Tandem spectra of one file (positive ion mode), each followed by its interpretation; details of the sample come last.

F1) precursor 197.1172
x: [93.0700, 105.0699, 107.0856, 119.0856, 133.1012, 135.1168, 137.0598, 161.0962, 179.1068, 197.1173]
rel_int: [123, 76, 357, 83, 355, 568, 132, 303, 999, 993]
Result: C11H16O3, seen as [M+H]+. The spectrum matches Loliolide, CC1(C)CC(O)CC2(C)OC(=O)C=C12 (MSI level 2). Retention time: 288 s.
Peaks:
93.0700 C7H9+ (loss of C4H8O3)
105.0699 C8H9+ (loss of C3H8O3)
107.0856 C8H11+ (loss of C3H6O3)
119.0856 C9H11+ (loss of C2H6O3)
133.1012 C10H13+ (loss of CH2O2 + H2O)
135.1168 C10H15+ (loss of CH2O3)
137.0598 C8H9O2+ (loss of C3H8O)
161.0962 C11H13O+ (loss of 2 H2O)
179.1068 C11H15O2+ (loss of H2O)
197.1173 C11H17O3+ (precursor)

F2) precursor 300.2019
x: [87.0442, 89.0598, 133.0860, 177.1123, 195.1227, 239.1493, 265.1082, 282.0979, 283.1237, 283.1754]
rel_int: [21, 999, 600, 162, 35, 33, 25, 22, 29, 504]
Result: C12H26O7, seen as [M+NH4]+; assigned to Hexaethylene glycol, OCCOCCOCCOCCOCCOCCO. Likely class: Organooxygen compounds. Retention time: 155 s.
Peaks:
89.0598 C4H9O2+
133.0860 C6H13O3+ (loss of C6H17NO4)
283.1754 C12H27O7+ (loss of NH3)
Candidates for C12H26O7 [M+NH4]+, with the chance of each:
Hexaethylene glycol, OCCOCCOCCOCCOCCOCCO 0.95
not listed 0.05

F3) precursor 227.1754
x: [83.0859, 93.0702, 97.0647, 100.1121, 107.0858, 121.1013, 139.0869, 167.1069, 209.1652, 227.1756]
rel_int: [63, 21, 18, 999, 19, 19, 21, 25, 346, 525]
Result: The ion is C12H23N2O2+. Retention time: 13 s.
Peaks:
83.0859 C6H11+ (loss of C6H12N2O2)
100.1121 C6H14N+ (loss of C6H9NO2)
209.1652 C12H21N2O+ (loss of H2O)
227.1756 C12H23N2O2+ (precursor)

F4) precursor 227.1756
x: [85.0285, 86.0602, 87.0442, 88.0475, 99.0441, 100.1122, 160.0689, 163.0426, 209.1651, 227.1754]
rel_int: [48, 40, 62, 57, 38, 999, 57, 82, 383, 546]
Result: The ion is C12H23N2O2+. Retention time: 49 s.
Peaks:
85.0285 C4H5O2+ (loss of C8H18N2)
86.0602 C4H8NO+ (loss of C8H15NO)
87.0442 C4H7O2+ (loss of C8H16N2)
100.1122 C6H14N+ (loss of C6H9NO2)
209.1651 C12H21N2O+ (loss of H2O)
227.1754 C12H23N2O2+ (precursor)

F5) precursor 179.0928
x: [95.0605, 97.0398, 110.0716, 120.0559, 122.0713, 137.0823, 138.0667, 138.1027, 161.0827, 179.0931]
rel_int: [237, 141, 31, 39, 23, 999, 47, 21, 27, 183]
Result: The ion is C8H11N4O+. Retention time: 690 s.
Peaks:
95.0605 C5H7N2+ (loss of C3H4N2O)
97.0398 C4H5N2O+ (loss of C4H6N2)
137.0823 C6H9N4+ (loss of C2H2O)
138.0667 C6H8N3O+ (loss of C2H3N)
179.0931 C8H11N4O+ (precursor)

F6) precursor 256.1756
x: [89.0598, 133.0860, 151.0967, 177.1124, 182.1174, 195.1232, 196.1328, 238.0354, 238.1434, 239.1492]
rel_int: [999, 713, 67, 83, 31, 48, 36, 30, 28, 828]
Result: C10H22O6, seen as [M+NH4]+; assigned to pentaethylene glycol, OCCOCCOCCOCCOCCO. Likely class: Organooxygen compounds. Retention time: 130 s.
Peaks:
89.0598 C4H9O2+ (loss of C6H17NO4)
133.0860 C6H13O3+ (loss of C4H13NO3)
151.0967 C6H15O4+ (loss of C4H11NO2)
177.1124 C8H17O4+ (loss of C2H9NO2)
195.1232 C8H19O5+ (loss of C2H7NO)
239.1492 C10H23O6+ (loss of NH3)
Candidates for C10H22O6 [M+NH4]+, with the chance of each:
pentaethylene glycol, OCCOCCOCCOCCOCCO 0.91
not listed 0.09

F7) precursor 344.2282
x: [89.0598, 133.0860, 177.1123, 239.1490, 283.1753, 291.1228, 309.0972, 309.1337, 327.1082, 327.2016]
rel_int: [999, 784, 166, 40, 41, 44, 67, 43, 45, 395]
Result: [M+NH4]+ of C14H30O8: heptaethylene glycol, OCCOCCOCCOCCOCCOCCOCCO, or an isomer much like it. Retention time: 192 s.
Peaks:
89.0598 C4H9O2+
133.0860 C6H13O3+
177.1123 C8H17O4+ (loss of C6H17NO4)
239.1490 C10H23O6+ (loss of C4H11NO2)
283.1753 C12H27O7+ (loss of C2H7NO)
327.2016 C14H31O8+ (loss of NH3)
Candidates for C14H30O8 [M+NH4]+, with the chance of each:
heptaethylene glycol, OCCOCCOCCOCCOCCOCCOCCO 0.15
not listed 0.85

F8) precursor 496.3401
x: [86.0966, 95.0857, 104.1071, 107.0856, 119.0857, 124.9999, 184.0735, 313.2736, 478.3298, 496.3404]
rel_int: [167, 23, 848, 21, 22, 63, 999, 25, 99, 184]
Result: [M+H]+ of LPC 16:0, C24H50NO7P (rule-based lipid annotation). Branching and the place of the chain on the backbone are not determined. Retention time: 603 s.
Peaks:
86.0966 C5H12N+
104.1071 C5H14NO+
124.9999 C2H6O4P+
184.0735 C5H15NO4P+
478.3298 C24H49NO6P+ (loss of H2O)
496.3404 C24H51NO7P+ (precursor)

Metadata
Source given for the study: Ocean Environmental Samples
Mass spectrometer: Q Exactive
Sample: method: Q Exactive
Project: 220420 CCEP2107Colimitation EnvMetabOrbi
Keywords: Ocean
